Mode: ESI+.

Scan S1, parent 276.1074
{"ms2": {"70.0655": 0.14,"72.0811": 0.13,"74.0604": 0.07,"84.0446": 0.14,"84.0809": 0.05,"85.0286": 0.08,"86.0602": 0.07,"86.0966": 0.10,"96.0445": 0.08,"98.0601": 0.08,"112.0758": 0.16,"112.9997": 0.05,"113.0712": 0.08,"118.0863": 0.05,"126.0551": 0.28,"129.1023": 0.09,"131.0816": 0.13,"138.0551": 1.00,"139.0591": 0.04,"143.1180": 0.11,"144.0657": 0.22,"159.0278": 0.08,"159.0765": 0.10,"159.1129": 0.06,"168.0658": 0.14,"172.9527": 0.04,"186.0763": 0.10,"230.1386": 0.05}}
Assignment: The ion is C11H18NO7+. It comes off at 0.4 min.
Chance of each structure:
  N-Acetylmuramic Acid, CC(=O)NC1C(O)OC(CO)C(O)C1OC(C)C(=O)O as [M+H-H2O]+ (33%)
  CC(O)=NC1C2OCC(O2)C(O)C1OC(C)C(=O)O as [M+H]+ (26%)
  C=CC(=O)N(C(C)=O)C1C(O)OC(CO)C(O)C1O as [M+H]+ (21%)
  not listed (20%)
Annotated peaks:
  70.0655 C4H8N+
  72.0811 C4H10N+
  74.0604 C3H8NO+
  84.0446 C4H6NO+
  84.0809 C5H10N+
  85.0286 C4H5O2+
  86.0602 C4H8NO+
  86.0966 C5H12N+
  96.0445 C5H6NO+
  98.0601 C5H8NO+
  112.0758 C6H10NO+
  118.0863 C5H12NO2+
  126.0551 C6H8NO2+
  138.0551 C7H8NO2+
  144.0657 C6H10NO3+
  168.0658 C8H10NO3+
  186.0763 C8H12NO4+

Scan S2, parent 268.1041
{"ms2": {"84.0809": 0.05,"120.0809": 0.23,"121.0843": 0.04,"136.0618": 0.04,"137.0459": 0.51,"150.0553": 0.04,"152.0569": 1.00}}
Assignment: Ion C10H14N5O4+, likely [M+H]+ of C10H13N5O4; structure open. Class: Purine nucleosides. It comes off at 0.4 min.
Chance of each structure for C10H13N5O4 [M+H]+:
  2'-Deoxyguanosine, N=c1nc(O)c2ncn(C3CC(O)C(CO)O3)c2[nH]1 (34%)
  not listed (66%)
Annotated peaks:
  84.0809 C5H10N+
  120.0809 C8H10N+
  136.0618 C5H6N5+
  137.0459 C5H5N4O+
  150.0553 C8H8NO2+
  152.0569 C5H6N5O+

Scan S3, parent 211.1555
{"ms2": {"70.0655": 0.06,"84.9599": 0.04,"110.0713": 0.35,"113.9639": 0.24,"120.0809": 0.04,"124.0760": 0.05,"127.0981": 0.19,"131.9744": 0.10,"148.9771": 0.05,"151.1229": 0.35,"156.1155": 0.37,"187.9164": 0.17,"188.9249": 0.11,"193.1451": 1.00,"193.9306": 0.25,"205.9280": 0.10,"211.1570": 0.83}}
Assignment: The ion is C10H19N4O+. Another ion of the same compound would help confirm this. It comes off at 0.7 min.
Annotated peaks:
  70.0655 C4H8N+
  110.0713 C5H8N3+
  120.0809 C8H10N+
  124.0760 C7H10NO+
  127.0981 C5H11N4+
  151.1229 C9H15N2+
  193.1451 C10H17N4+
  211.1570 C10H19N4O+ precursor

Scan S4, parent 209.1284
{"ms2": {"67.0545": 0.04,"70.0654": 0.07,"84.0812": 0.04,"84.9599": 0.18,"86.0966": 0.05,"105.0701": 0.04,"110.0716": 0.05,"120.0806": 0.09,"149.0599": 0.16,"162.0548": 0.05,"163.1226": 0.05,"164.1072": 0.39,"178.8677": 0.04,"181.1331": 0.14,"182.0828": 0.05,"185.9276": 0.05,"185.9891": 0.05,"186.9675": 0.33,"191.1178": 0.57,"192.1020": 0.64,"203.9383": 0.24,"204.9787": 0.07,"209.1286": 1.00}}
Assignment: The ion is C11H17N2O2+. It comes off at 0.8 min.
Annotated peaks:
  67.0545 C5H7+
  70.0654 C4H8N+
  84.0812 C5H10N+
  86.0966 C5H12N+
  105.0701 C8H9+
  120.0806 C8H10N+
  149.0599 C9H9O2+
  163.1226 C10H15N2+
  164.1072 C10H14NO+
  181.1331 C10H17N2O+
  191.1178 C11H15N2O+
  192.1020 C11H14NO2+
  209.1286 C11H17N2O2+ precursor

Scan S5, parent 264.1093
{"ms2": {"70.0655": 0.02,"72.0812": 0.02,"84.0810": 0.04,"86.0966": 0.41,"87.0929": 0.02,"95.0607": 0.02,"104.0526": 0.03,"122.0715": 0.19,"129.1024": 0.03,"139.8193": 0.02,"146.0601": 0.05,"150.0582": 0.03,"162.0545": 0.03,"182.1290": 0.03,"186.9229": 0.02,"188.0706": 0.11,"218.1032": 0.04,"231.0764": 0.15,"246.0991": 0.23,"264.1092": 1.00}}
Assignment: C11H14N5O3+ fits the precursor and fragments; [M+H]+ of C11H13N5O3. Structure not assigned. It comes off at 1.0 min.
Annotated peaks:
  70.0655 C4H8N+
  72.0812 C4H10N+
  84.0810 C5H10N+
  95.0607 C5H7N2+
  122.0715 C6H8N3+
  146.0601 C9H8NO+
  162.0545 C9H8NO2+
  218.1032 C10H12N5O+
  231.0764 C10H9N5O2+•
  246.0991 C11H12N5O2+
  264.1092 C11H14N5O3+ precursor

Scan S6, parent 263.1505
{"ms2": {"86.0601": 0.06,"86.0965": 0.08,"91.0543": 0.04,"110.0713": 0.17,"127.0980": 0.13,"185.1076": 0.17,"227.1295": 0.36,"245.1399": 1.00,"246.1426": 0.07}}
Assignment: Best formula C13H18N4O2 as [M+H]+; not identified further. It comes off at 1.0 min.
Annotated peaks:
  86.0601 C4H8NO+
  86.0965 C5H12N+
  91.0543 C7H7+
  110.0713 C5H8N3+
  127.0980 C5H11N4+
  185.1076 C12H13N2+
  227.1295 C13H15N4+
  245.1399 C13H17N4O+

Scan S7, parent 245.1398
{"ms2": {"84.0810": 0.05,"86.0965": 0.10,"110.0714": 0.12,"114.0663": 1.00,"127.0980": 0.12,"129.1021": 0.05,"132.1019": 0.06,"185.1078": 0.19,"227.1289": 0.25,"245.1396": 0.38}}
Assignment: Tentative composition C13H17N4O+. It comes off at 1.1 min.
Annotated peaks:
  84.0810 C5H10N+
  86.0965 C5H12N+
  110.0714 C5H8N3+
  114.0663 C4H8N3O+
  127.0980 C5H11N4+
  129.1021 C6H13N2O+
  185.1078 C12H13N2+
  227.1289 C13H15N4+
  245.1396 C13H17N4O+ precursor

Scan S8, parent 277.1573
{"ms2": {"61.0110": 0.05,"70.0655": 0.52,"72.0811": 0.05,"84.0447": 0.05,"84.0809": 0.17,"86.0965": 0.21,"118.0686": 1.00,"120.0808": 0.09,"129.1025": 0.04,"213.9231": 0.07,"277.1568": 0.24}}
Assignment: Ion C12H25N2O3S+, likely [M+H]+ of C12H24N2O3S; structure open. Class: Carboxylic acids and derivatives. It comes off at 2.1 min.
Annotated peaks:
  61.0110 C2H5S+
  70.0655 C4H8N+
  72.0811 C4H10N+
  84.0447 C4H6NO+
  84.0809 C5H10N+
  86.0965 C5H12N+
  118.0686 C5H12NS+
  120.0808 C8H10N+
  129.1025 C6H13N2O+
  277.1568 C12H25N2O3S+ precursor

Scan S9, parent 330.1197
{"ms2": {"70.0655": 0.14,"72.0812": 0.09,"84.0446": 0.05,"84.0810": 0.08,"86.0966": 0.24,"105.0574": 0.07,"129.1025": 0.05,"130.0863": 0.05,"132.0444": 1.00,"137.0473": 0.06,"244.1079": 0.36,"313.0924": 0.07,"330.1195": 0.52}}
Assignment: C15H16N5O4+ fits the precursor and fragments; [M+H]+ of C15H15N5O4. Structure not assigned. It comes off at 2.1 min.
Annotated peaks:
  70.0655 C4H8N+
  72.0812 C4H10N+
  84.0446 C4H6NO+
  84.0810 C5H10N+
  132.0444 C8H6NO+
  244.1079 C13H14N3O2+
  313.0924 C15H13N4O4+
  330.1195 C15H16N5O4+ precursor

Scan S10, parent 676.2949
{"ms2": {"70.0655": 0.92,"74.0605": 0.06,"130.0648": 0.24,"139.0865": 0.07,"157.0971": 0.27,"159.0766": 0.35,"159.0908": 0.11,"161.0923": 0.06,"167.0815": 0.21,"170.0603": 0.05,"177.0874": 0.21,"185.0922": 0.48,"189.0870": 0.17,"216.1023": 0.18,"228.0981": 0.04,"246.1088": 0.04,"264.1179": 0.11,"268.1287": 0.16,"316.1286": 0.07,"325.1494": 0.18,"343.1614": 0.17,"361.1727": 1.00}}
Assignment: Ion C30H42N7O11+, likely [M+H]+ of C30H41N7O11; structure open. Class: Polypeptides. It comes off at 2.2 min.
Annotated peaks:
  70.0655 C4H8N+
  74.0605 C3H8NO+
  130.0648 C9H8N+
  139.0865 C7H11N2O+
  157.0971 C7H13N2O2+
  159.0766 C6H11N2O3+
  161.0923 C6H13N2O3+
  167.0815 C8H11N2O2+
  170.0603 C11H8NO+
  177.0874 C6H13N2O4+
  185.0922 C8H13N2O3+
  189.0870 C7H13N2O4+
  216.1023 C13H14NO2+
  228.0981 C9H14N3O4+
  246.1088 C9H16N3O5+
  268.1287 C12H18N3O4+
  316.1286 C16H18N3O4+
  325.1494 C13H25O9+
  361.1727 C14H25N4O7+

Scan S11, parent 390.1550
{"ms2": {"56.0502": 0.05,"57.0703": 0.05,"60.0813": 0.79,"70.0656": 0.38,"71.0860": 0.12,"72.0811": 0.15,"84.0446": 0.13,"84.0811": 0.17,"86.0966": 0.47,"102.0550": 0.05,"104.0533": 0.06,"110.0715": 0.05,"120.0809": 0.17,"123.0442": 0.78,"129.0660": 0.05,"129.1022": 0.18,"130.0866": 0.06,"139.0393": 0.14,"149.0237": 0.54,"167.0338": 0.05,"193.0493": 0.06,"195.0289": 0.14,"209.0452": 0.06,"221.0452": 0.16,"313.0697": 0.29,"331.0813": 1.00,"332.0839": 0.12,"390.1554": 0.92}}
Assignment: The ion is C20H24NO7+. It comes off at 2.3 min.
Annotated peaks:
  56.0502 C3H6N+
  57.0703 C4H9+
  60.0813 C3H10N+
  70.0656 C4H8N+
  71.0860 C5H11+
  72.0811 C4H10N+
  84.0446 C4H6NO+
  84.0811 C5H10N+
  86.0966 C5H12N+
  102.0550 C4H8NO2+
  120.0809 C8H10N+
  123.0442 C7H7O2+
  130.0866 C6H12NO2+
  139.0393 C7H7O3+
  149.0237 C8H5O3+
  167.0338 C8H7O4+
  193.0493 C10H9O4+
  195.0289 C9H7O5+
  209.0452 C10H9O5+
  221.0452 C11H9O5+
  313.0697 C17H13O6+
  331.0813 C17H15O7+
  390.1554 C20H24NO7+ precursor

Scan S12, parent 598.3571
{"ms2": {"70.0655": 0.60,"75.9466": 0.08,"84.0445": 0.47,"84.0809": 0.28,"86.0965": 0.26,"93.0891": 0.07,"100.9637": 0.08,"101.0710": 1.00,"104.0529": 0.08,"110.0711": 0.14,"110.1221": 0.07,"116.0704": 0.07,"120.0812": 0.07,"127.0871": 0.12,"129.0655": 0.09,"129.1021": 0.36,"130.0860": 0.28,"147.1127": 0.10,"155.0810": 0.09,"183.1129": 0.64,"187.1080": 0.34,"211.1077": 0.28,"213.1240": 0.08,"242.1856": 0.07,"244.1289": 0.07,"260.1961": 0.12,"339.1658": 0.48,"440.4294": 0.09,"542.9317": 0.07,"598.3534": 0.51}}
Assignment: Ion C27H48N7O8+, likely [M+H]+ of C27H47N7O8; structure open. Class: Polypeptides. It comes off at 2.4 min.
Annotated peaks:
  70.0655 C4H8N+
  84.0445 C4H6NO+
  84.0809 C5H10N+
  86.0965 C5H12N+
  101.0710 C4H9N2O+
  110.0711 C5H8N3+
  116.0704 C5H10NO2+
  120.0812 C8H10N+
  127.0871 C6H11N2O+
  129.0655 C5H9N2O2+
  129.1021 C6H13N2O+
  130.0860 C6H12NO2+
  147.1127 C6H15N2O2+
  155.0810 C7H11N2O2+
  183.1129 C9H15N2O2+
  187.1080 C8H15N2O3+
  211.1077 C10H15N2O3+
  213.1240 C10H17N2O3+
  242.1856 C12H24N3O2+
  244.1289 C10H18N3O4+
  339.1658 C15H23N4O5+
  598.3534 C27H48N7O8+ precursor

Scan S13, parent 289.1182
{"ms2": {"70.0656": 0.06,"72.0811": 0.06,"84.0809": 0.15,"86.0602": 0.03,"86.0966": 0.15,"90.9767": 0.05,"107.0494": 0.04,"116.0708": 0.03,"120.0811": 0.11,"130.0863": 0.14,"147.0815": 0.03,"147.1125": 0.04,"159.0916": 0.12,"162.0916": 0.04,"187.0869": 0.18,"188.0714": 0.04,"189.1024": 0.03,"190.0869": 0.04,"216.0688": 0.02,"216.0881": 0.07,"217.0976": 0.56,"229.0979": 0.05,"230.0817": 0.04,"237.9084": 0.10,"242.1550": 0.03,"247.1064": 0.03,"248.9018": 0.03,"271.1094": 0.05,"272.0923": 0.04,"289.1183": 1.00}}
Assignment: The ion is C15H17N2O4+. It comes off at 2.4 min.
Annotated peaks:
  70.0656 C4H8N+
  72.0811 C4H10N+
  84.0809 C5H10N+
  86.0602 C4H8NO+
  86.0966 C5H12N+
  107.0494 C7H7O+
  116.0708 C5H10NO2+
  120.0811 C8H10N+
  130.0863 C6H12NO2+
  147.0815 C10H11O+
  159.0916 C10H11N2+
  162.0916 C10H12NO+
  187.0869 C11H11N2O+
  188.0714 C11H10NO2+
  189.1024 C11H13N2O+
  190.0869 C11H12NO2+
  217.0976 C12H13N2O2+
  229.0979 C13H13N2O2+
  230.0817 C13H12NO3+
  272.0923 C15H14NO4+
  289.1183 C15H17N2O4+ precursor

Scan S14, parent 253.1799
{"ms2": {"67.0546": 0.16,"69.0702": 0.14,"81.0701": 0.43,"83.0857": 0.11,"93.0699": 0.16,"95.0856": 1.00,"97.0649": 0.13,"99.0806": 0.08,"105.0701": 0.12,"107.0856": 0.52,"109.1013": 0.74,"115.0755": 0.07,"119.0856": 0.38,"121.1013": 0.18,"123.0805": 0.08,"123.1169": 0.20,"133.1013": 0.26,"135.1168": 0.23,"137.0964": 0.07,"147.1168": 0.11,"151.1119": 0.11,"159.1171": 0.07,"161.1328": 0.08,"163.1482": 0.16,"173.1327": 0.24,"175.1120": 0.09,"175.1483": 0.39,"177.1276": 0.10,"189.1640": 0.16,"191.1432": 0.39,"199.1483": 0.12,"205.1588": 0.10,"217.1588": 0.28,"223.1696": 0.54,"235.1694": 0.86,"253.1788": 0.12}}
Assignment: Ion C15H25O3+, likely [M+H]+ of C15H24O3; structure open. It comes off at 2.6 min.
Annotated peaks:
  67.0546 C5H7+
  69.0702 C5H9+
  81.0701 C6H9+
  83.0857 C6H11+
  93.0699 C7H9+
  95.0856 C7H11+
  97.0649 C6H9O+
  99.0806 C6H11O+
  105.0701 C8H9+
  107.0856 C8H11+
  109.1013 C8H13+
  115.0755 C6H11O2+
  119.0856 C9H11+
  121.1013 C9H13+
  123.0805 C8H11O+
  123.1169 C9H15+
  133.1013 C10H13+
  135.1168 C10H15+
  137.0964 C9H13O+
  147.1168 C11H15+
  151.1119 C10H15O+
  159.1171 C12H15+
  161.1328 C12H17+
  163.1482 C12H19+
  173.1327 C13H17+
  175.1120 C12H15O+
  175.1483 C13H19+
  177.1276 C12H17O+
  189.1640 C14H21+
  191.1432 C13H19O+
  199.1483 C15H19+
  205.1588 C14H21O+
  217.1588 C15H21O+
  223.1696 C14H23O2+
  235.1694 C15H23O2+
  253.1788 C15H25O3+ precursor

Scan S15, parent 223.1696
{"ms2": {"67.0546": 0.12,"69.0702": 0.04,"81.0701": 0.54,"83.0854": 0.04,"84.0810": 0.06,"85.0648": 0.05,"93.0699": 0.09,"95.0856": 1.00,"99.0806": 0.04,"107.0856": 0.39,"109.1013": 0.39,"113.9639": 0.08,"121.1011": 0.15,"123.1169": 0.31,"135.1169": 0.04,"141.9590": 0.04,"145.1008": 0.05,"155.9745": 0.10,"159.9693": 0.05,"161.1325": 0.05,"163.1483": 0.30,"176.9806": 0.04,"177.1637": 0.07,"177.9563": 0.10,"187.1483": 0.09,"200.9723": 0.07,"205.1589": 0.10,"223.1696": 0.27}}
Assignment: The ion is C14H23O2+. Possibly an in-source product of S14. It comes off at 2.6 min.
Annotated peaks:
  67.0546 C5H7+
  69.0702 C5H9+
  81.0701 C6H9+
  83.0854 C6H11+
  85.0648 C5H9O+
  93.0699 C7H9+
  95.0856 C7H11+
  99.0806 C6H11O+
  107.0856 C8H11+
  109.1013 C8H13+
  121.1011 C9H13+
  123.1169 C9H15+
  135.1169 C10H15+
  145.1008 C11H13+
  161.1325 C12H17+
  163.1483 C12H19+
  177.1637 C13H21+
  187.1483 C14H19+
  205.1589 C14H21O+
  223.1696 C14H23O2+ precursor

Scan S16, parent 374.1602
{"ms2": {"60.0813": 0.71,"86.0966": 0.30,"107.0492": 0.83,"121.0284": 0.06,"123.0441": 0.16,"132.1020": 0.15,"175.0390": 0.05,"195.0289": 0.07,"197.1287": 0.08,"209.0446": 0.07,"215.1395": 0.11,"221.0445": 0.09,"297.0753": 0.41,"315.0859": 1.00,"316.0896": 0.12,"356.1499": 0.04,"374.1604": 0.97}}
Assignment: Ion C20H24NO6+, likely [M+H]+ of C20H23NO6; structure open. It comes off at 2.7 min.
Annotated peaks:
  60.0813 C3H10N+
  86.0966 C5H12N+
  107.0492 C7H7O+
  121.0284 C7H5O2+
  123.0441 C7H7O2+
  132.1020 C6H14NO2+
  175.0390 C10H7O3+
  195.0289 C9H7O5+
  209.0446 C10H9O5+
  221.0445 C11H9O5+
  297.0753 C17H13O5+
  315.0859 C17H15O6+
  356.1499 C20H22NO5+
  374.1604 C20H24NO6+ precursor

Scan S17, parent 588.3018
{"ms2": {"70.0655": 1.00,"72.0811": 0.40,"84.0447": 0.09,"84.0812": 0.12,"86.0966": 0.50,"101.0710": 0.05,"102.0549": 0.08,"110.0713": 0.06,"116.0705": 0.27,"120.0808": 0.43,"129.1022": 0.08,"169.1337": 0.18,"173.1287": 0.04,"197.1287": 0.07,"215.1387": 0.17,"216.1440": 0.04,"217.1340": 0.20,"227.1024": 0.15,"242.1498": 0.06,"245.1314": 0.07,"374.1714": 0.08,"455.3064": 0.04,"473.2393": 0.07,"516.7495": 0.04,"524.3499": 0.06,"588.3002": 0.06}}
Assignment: Ion C29H42N5O8+, likely [M+H]+ of C29H41N5O8; structure open. It comes off at 2.9 min.
Chance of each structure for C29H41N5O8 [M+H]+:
  CC(C)C(N)C(=O)N1CCCC1C(=O)NC(Cc1ccccc1)C(=O)NC(CCC(=O)O)C(=O)N1CCCC1C(=O)O (in silico) (21%)
  not listed (79%)
Annotated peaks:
  70.0655 C4H8N+
  72.0811 C4H10N+
  84.0447 C4H6NO+
  84.0812 C5H10N+
  86.0966 C5H12N+
  101.0710 C4H9N2O+
  102.0549 C4H8NO2+
  110.0713 C5H8N3+
  116.0705 C5H10NO2+
  120.0808 C8H10N+
  129.1022 C6H13N2O+
  169.1337 C9H17N2O+
  173.1287 C8H17N2O2+
  197.1287 C10H17N2O2+
  215.1387 C10H19N2O3+
  217.1340 C13H17N2O+
  227.1024 C10H15N2O4+
  242.1498 C11H20N3O3+
  374.1714 C19H24N3O5+
  473.2393 C24H33N4O6+
  588.3002 C29H42N5O8+ precursor

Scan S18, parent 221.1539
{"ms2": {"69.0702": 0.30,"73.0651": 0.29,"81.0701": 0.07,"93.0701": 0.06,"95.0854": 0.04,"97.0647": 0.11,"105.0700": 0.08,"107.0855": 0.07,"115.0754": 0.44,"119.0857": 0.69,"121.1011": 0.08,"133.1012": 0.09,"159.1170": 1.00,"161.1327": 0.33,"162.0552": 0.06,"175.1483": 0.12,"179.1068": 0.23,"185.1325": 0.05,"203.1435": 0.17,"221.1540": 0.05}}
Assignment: The ion is C14H21O2+. It comes off at 2.9 min.
Annotated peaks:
  69.0702 C5H9+
  73.0651 C4H9O+
  81.0701 C6H9+
  93.0701 C7H9+
  95.0854 C7H11+
  97.0647 C6H9O+
  105.0700 C8H9+
  107.0855 C8H11+
  115.0754 C6H11O2+
  119.0857 C9H11+
  121.1011 C9H13+
  133.1012 C10H13+
  159.1170 C12H15+
  161.1327 C12H17+
  175.1483 C13H19+
  179.1068 C11H15O2+
  185.1325 C14H17+
  203.1435 C14H19O+
  221.1540 C14H21O2+ precursor
